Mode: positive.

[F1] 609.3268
124.0764 4 C7H10NO+
180.1027 100 C10H14NO2+
181.1047 11
287.1398 10 C16H19N2O3+
303.1699 20 C17H23N2O3+
304.1702 6 C21H22NO+
305.1496 8 C16H21N2O4+
347.1579 4 C13H23N4O7+
359.1604 4
361.1719 6 C14H25N4O7+
462.2706 6
464.2234 5 C31H30NO3+
465.2245 4
484.2424 4
Assignment: C33H45N4O7+; most likely C33H44N4O7 as [M+H]+. No structure assigned. Class: Tetrapyrroles and derivatives. tR 141 s.
Structure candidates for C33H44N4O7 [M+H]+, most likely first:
- CCC1=C(C)C(Cc2[nH]c(Cc3[nH]c(CC4NC(=O)C(C)=C4CCO)c(C)c3CCC(=O)O)c(CCC(=O)O)c2C)NC1=O: 15%
- not listed: 85%

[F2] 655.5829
101.9403 5
128.9497 5
182.1240 5
191.0564 5
239.1074 4
283.2947 5
321.2316 7
337.2719 17
339.2859 100 C19H40NaO3+
340.2919 29
343.2203 6
351.2353 7
375.2221 9
485.3514 5
Assignment: The ion is C38H80NaO6+. tR 358 s.

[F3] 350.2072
86.0930 8
91.0543 8 C7H7+
103.0562 14
120.0808 100 C8H10N+
121.0854 14
126.0222 8
132.1042 8
143.0878 8
196.0952 8
197.1339 9 C15H17+
209.1360 16
225.1645 11 C17H21+
267.1760 9
295.1753 8
Assignment: C18H28N3O4+; most likely C18H27N3O4 as [M+H]+. No structure assigned. tR 121 s.
Structure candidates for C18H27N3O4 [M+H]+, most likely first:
- Phe-Ala-Ile, CCC(C)C(NC(=O)C(C)NC(=O)C(N)Cc1ccccc1)C(=O)O: 40%
- Ala-Phe-Leu, CC(C)CC(NC(=O)C(Cc1ccccc1)NC(=O)C(C)N)C(=O)O: 6%
- Phe-Ile-Ala, CCC(C)C(NC(=O)C(N)Cc1ccccc1)C(=O)NC(C)C(=O)O: 6%
- Ala-Phe-Ile, CCC(C)C(NC(=O)C(Cc1ccccc1)NC(=O)C(C)N)C(=O)O: 4%
- Phe-Leu-Ala, CC(C)CC(NC(=O)C(N)Cc1ccccc1)C(=O)NC(C)C(=O)O: 3%
- not listed: 41%

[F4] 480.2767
126.0219 100 C2H8NO3S+
136.0779 32
145.1036 21
157.1010 30 C12H13+
159.1183 34
180.1031 25 C10H14NO2+
185.1323 22 C14H17+
199.1502 23
208.0659 35
337.2530 50 C24H33O+
338.2564 24
355.2654 22 C24H35O2+
462.2641 35
480.2736 26 precursor
Assignment: The ion is C26H42NO5S+. Class: Steroids and steroid derivatives. tR 130 s.

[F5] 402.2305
81.0690 22
95.0856 24 C7H11+
107.0855 34 C8H11+
121.1021 26 C9H13+
125.0620 22
126.0225 44 C2H8NO3S+
133.1024 26 C10H13+
135.1198 44
137.0617 20
145.1016 20 C11H13+
147.1161 24
149.1343 21
159.1184 21
277.2154 100 C18H29O2+
Assignment: The ion is C20H36NO5S+. tR 161 s.

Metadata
Species: Mus musculus
Acquired on: impact
Material: feces
Genotype: ApoE knockout
Study: ApoE-Knockout Mice Hypoxia Antibiotics
Keywords: Fecal, Mouse, Hypoxia
